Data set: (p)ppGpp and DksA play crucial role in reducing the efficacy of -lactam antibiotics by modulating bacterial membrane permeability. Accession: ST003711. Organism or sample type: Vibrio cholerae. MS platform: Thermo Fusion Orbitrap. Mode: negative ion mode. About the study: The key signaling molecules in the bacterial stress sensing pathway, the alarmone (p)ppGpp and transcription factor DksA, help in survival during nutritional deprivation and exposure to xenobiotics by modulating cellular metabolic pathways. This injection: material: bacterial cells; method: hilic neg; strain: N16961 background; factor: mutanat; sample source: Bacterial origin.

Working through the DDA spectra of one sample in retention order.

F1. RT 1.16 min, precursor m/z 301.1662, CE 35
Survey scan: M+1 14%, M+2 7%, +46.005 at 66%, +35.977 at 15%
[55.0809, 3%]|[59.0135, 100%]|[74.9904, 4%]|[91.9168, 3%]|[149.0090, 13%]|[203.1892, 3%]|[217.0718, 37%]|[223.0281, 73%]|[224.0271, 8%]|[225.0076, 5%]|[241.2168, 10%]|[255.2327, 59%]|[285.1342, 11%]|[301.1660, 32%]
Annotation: No confident match or formula.

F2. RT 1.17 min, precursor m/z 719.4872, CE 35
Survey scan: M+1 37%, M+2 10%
[78.9588, 4%] [O3P-]|[152.9955, 9%] [C3H6O5P-]|[171.0062, 2%]|[253.2170, 100%] [C16H29O2-]|[254.2203, 4%]|[255.2327, 39%] [C16H31O2-]|[391.2248, 2%]|[719.4860, 38%] [C38H72O10P- precursor]
Annotation: Head-group and chain ions give phosphatidylglycerol (or its isomer BMP): PG 16:0_16:1, C38H73O10P, [M-H]-. Chain lengths come from the fragments; sn-positions and double-bond positions are open.

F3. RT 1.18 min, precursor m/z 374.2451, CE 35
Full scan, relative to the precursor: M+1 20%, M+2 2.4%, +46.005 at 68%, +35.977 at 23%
[59.0135, 4%] [C2H3O2-]|[61.9878, 2%]|[101.0601, 1%] [C5H9O2-]|[232.1085, 5%] [C12H14N3O2-]|[272.1768, 1%] [C16H22N3O-]|[289.1794, 1%] [C18H25O3- (C3H7N3 lost)]|[290.1871, 2%] [C16H24N3O2- (C5H8O lost)]|[316.1653, 1%] [C17H22N3O3- (C4H10 lost)]|[358.2136, 1%] [C20H28N3O3- (CH4 lost)]|[374.2444, 100%] [C21H32N3O3- precursor]
Annotation: Ion formula C21H32N3O3-; adduct and structure open. Class: Benzene and substituted derivatives.

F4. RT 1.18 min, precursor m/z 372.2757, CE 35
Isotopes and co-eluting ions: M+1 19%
[59.0135, 100%] [C2H3O2-]|[61.9879, 43%]|[64.9042, 11%]|[70.9660, 12%]|[80.0960, 11%]|[84.8978, 11%]|[85.9088, 10%]|[115.9167, 11%]|[264.1562, 11%]|[292.7866, 12%]|[312.9360, 12%]
Annotation: Ion formula C20H38NO5-; adduct and structure open.

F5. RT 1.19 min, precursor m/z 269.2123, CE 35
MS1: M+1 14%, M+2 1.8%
[57.0342, 5%] [C3H5O-]|[59.0135, 58%] [C2H3O2-]|[71.0498, 4%] [C4H7O-]|[72.9926, 6%] [C2HO3-]|[85.0654, 3%] [C5H9O-]|[88.0400, 5%]|[93.9356, 3%]|[143.0707, 8%] [C7H11O3-]|[157.0524, 3%]|[214.0471, 3%]|[223.2066, 3%] [C15H27O- (CH2O2 lost)]|[251.2018, 5%] [C16H27O2- (H2O lost)]|[258.8124, 3%]|[269.2120, 100%] [C16H29O3- precursor]
Annotation: Ion formula C16H29O3-; adduct and structure open.

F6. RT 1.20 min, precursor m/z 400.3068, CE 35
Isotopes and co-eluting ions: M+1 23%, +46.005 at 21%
[59.0135, 77%] [C2H3O2-]|[61.9879, 100%]|[136.0445, 38%]|[207.2025, 38%]|[387.0442, 33%]|[393.2709, 37%]
Annotation: Ion formula C22H42NO5-; adduct and structure open.

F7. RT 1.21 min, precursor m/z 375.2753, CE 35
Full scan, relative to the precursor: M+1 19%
[53.0613, 12%]|[59.0136, 100%] [C2H3O2-]|[61.9879, 50%]|[63.0181, 12%]|[83.9008, 12%]|[87.0083, 30%] [C3H3O3-]|[121.0670, 11%]|[147.0491, 12%]|[197.0458, 12%]
Annotation: Ion formula C20H39O6-; adduct and structure open.

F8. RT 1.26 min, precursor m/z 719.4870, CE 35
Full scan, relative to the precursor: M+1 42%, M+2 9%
[78.9586, 5%] [O3P-]|[152.9955, 9%] [C3H6O5P-]|[171.0060, 3%]|[253.2170, 100%] [C16H29O2-]|[254.2203, 7%]|[255.2328, 39%] [C16H31O2-]|[256.2365, 3%]|[281.2485, 3%]|[282.2519, 2%]|[719.4854, 33%] [C38H72O10P- precursor]
Annotation: phosphatidylglycerol (or its isomer BMP); PG 16:0_16:1; C38H73O10P; [M-H]-.

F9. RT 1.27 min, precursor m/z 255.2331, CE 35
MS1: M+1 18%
[51.0368, 1%]|[59.0135, 7%] [C2H3O2-]|[75.0654, 1%]|[75.9119, 1%]|[86.9626, 1%]|[136.0397, 1%]|[165.0764, 1%]|[244.0358, 1%]|[255.2327, 100%] [C16H31O2- precursor]
Annotation: Ion formula C16H31O2-; adduct and structure open. May be an in-source fragment.

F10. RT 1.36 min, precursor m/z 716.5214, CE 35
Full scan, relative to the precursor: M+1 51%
[78.9588, 5%] [O3P-]|[140.0116, 6%] [C2H7NO4P-]|[196.0376, 4%]|[253.2170, 100%] [C16H29O2-]|[254.2204, 55%]|[255.2212, 7%]|[255.2349, 27%]|[281.2484, 73%] [C18H33O2-]|[282.2517, 23%]|[283.2545, 3%]|[283.2638, 12%] [C18H35O2-]|[452.2783, 2%]|[479.2970, 2%]|[480.3079, 2%]|[716.5190, 35%] [C39H75NO8P- precursor]
Annotation: PE 16:1_18:0, C39H76NO8P, [M-H]-; phosphatidylethanolamine by its class-specific fragments. Double-bond positions are not determined.

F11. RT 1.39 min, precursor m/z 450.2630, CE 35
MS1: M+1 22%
[78.9587, 4%] [O3P-]|[140.0113, 3%]|[196.0376, 6%] [C5H11NO5P-]|[253.2170, 100%] [C16H29O2-]|[254.2203, 6%]|[450.2621, 16%] [C21H41NO7P- precursor]
Annotation: Level 3: LPE 16:1 | C21H42NO7P | [M-H]-. Double-bond position and branching are not determined.

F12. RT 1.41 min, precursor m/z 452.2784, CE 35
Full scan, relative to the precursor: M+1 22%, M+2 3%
[78.9587, 5%] [O3P-]|[140.0115, 3%]|[196.0377, 8%] [C5H11NO5P-]|[255.2327, 100%] [C16H31O2-]|[256.2359, 6%]|[452.2777, 22%] [C21H43NO7P- precursor]
Annotation: Fragments are those of a lysophosphatidylethanolamine. Mass fits LPE 16:0, C21H44NO7P, as [M-H]-.

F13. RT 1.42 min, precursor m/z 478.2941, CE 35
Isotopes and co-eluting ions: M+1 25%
[78.9587, 5%] [O3P-]|[140.0113, 3%]|[196.0376, 7%] [C5H11NO5P-]|[281.2483, 100%] [C18H33O2-]|[282.2518, 6%]|[478.2932, 25%] [C23H45NO7P- precursor]
Annotation: Lipid: LPE 18:1 (C23H46NO7P, [M-H]-). The chain is known only by its carbons and double bonds.

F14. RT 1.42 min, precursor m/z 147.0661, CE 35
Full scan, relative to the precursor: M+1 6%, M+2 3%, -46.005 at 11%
[59.0135, 20%] [C2H3O2- (C4H8O2 lost)]|[71.0499, 100%] [C4H7O- (C2H4O3 lost)]|[129.0554, 2%]|[147.0659, 28%] [C6H11O4- precursor]
Annotation: Ion formula C6H11O4-; adduct and structure open.

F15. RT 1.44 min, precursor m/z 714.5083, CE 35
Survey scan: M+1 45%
[78.9587, 3%]|[140.0114, 3%]|[253.2170, 100%] [C16H29O2-]|[254.2209, 3%]|[281.2483, 36%] [C18H33O2-]|[478.2941, 4%]|[714.5073, 18%] [C39H73NO8P- precursor]
Annotation: Lipid: PE 16:1_18:1 (C39H74NO8P, [M-H]-). Chain lengths come from the fragments; sn-positions and double-bond positions are open.

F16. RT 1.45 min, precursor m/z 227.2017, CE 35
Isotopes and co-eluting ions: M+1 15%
[59.0134, 8%] [C2H3O2-]|[61.9885, 2%]|[123.1414, 2%]|[152.0709, 2%]|[166.9832, 2%]|[227.2013, 100%] [C14H27O2- precursor]
Annotation: Ion formula C14H27O2-; adduct and structure open. May be an in-source fragment.

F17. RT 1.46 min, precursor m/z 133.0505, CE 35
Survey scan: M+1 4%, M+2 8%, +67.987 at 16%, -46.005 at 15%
[59.0134, 100%] [C2H3O2- (C3H6O2 lost)]|[75.0083, 95%] [C2H3O3- (C3H6O lost)]|[97.0482, 24%]|[133.0502, 68%] [C5H9O4- precursor]
Annotation: Ion formula C5H9O4-; adduct and structure open.

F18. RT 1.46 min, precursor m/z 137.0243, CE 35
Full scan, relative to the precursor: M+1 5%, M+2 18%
[57.9465, 2%]|[65.0392, 4%]|[93.0343, 100%] [C6H5O- (CO2 lost)]|[126.0393, 2%]|[137.0240, 6%] [C7H5O3- precursor]
Annotation: Likely formula C7H6O3 ([M-H]-, ion C7H5O3-).
Candidates for C7H6O3 [M-H]-, with the chance of each: Salicylic acid, O=C(O)c1ccccc1O (0.30); 4-Hydroxybenzoic acid, O=C(O)c1ccc(O)cc1 (0.12); 3-(furan-3-yl)prop-2-enoic acid, O=C(O)C=Cc1ccoc1 (0.07); none of these (0.51)

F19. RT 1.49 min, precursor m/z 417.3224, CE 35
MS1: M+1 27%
[59.0135, 100%] [C2H3O2-]
Annotation: Ion formula C23H45O6-; adduct and structure open.

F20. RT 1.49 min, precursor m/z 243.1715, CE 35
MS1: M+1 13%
[59.0135, 100%] [C2H3O2-]|[92.9275, 4%]|[107.9653, 4%]|[112.9004, 4%]|[130.0869, 24%] [C6H12NO2-]|[154.1047, 5%]|[199.1811, 20%] [C11H23N2O- (CO2 lost)]|[243.1709, 28%] [C12H23N2O3- precursor]
Annotation: Likely formula C12H24N2O3 ([M-H]-, ion C12H23N2O3-).

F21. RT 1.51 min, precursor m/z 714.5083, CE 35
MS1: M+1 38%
[78.9586, 2%]|[140.0114, 3%]|[253.2170, 100%] [C16H29O2-]|[254.2204, 2%]|[281.2483, 39%] [C18H33O2-]|[478.2932, 3%]|[714.5073, 16%] [C39H73NO8P- precursor]
Annotation: PE 16:1_18:1, C39H74NO8P, [M-H]-; phosphatidylethanolamine by its class-specific fragments. Chain lengths come from the fragments; sn-positions and double-bond positions are open.

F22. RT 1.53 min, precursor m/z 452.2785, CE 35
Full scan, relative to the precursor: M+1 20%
[76.0170, 3%]|[77.0910, 3%]|[78.9586, 7%] [O3P-]|[93.9433, 3%]|[108.9013, 4%]|[115.9415, 3%]|[116.1048, 4%]|[119.0664, 4%]|[126.9089, 3%]|[196.0374, 8%] [C5H11NO5P-]|[214.0486, 3%]|[255.2328, 100%] [C16H31O2-]|[413.0026, 3%]|[421.9878, 4%]|[452.2774, 17%] [C21H43NO7P- precursor]
Annotation: Fragments are those of a lysophosphatidylethanolamine. Mass fits LPE 16:0, C21H44NO7P, as [M-H]-. Branching and the place of the chain on the backbone are not determined.

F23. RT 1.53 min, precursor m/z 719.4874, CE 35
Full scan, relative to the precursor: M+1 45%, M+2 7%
[78.9585, 3%]|[111.9251, 2%]|[149.9754, 3%]|[149.9900, 3%]|[150.0040, 3%]|[150.0114, 2%]|[152.9957, 10%] [C3H6O5P-]|[253.2170, 100%] [C16H29O2-]|[254.2205, 4%]|[255.2329, 36%] [C16H31O2-]|[275.8052, 2%]|[277.9426, 2%]|[380.3873, 2%]|[671.1591, 2%]|[719.4862, 45%] [C38H72O10P- precursor]
Annotation: Head-group and chain ions give phosphatidylglycerol (or its isomer BMP): PG 16:0_16:1, C38H73O10P, [M-H]-.

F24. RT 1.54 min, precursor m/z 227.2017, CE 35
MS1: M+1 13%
[59.0136, 9%] [C2H3O2-]|[101.0467, 2%]|[112.1089, 2%]|[171.8366, 2%]|[207.2662, 2%]|[227.2013, 100%] [C14H27O2- precursor]
Annotation: Ion formula C14H27O2-; adduct and structure open.

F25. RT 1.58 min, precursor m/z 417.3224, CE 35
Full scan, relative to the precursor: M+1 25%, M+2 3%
[59.0135, 100%] [C2H3O2-]
Annotation: Ion formula C23H45O6-; adduct and structure open.

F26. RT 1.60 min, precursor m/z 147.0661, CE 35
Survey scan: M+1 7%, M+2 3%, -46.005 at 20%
[54.0700, 3%]|[59.0135, 32%] [C2H3O2- (C4H8O2 lost)]|[71.0499, 100%] [C4H7O- (C2H4O3 lost)]|[147.0659, 36%] [C6H11O4- precursor]
Annotation: Ion formula C6H11O4-; adduct and structure open.

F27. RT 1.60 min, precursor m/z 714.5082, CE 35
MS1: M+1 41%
[78.9587, 2%]|[140.0113, 4%]|[196.0377, 2%]|[253.2170, 100%] [C16H29O2-]|[254.2209, 3%]|[281.2483, 37%] [C18H33O2-]|[478.2945, 3%]|[714.5069, 17%] [C39H73NO8P- precursor]
Annotation: [M-H]- of PE 16:1_18:1, C39H74NO8P (rule-based lipid annotation).

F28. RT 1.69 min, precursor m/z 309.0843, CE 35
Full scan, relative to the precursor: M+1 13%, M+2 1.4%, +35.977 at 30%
[59.0134, 10%] [C2H3O2-]|[92.0249, 9%] [C4H2N3-]|[106.0406, 4%] [C5H4N3-]|[134.0230, 7%]|[135.0309, 100%] [C5H3N4O-]|[149.0465, 67%] [C6H5N4O-]|[177.0414, 92%] [C7H5N4O2-]|[203.0576, 4%]|[204.1594, 3%]|[231.0521, 8%] [C10H7N4O3- (C2H6O3 lost)]|[237.1253, 3%]|[250.8977, 3%]|[267.0739, 12%]|[309.0845, 8%] [C12H13N4O6- precursor]
Annotation: Ion formula C12H13N4O6-; adduct and structure open.

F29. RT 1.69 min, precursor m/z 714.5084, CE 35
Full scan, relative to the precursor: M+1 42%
[78.9587, 3%]|[140.0117, 3%]|[253.2170, 100%] [C16H29O2-]|[254.2207, 3%]|[281.2483, 37%] [C18H33O2-]|[478.2935, 3%]|[714.5073, 16%] [C39H73NO8P- precursor]
Annotation: [M-H]- of PE 16:1_18:1, C39H74NO8P (rule-based lipid annotation). Chain lengths come from the fragments; sn-positions and double-bond positions are open.
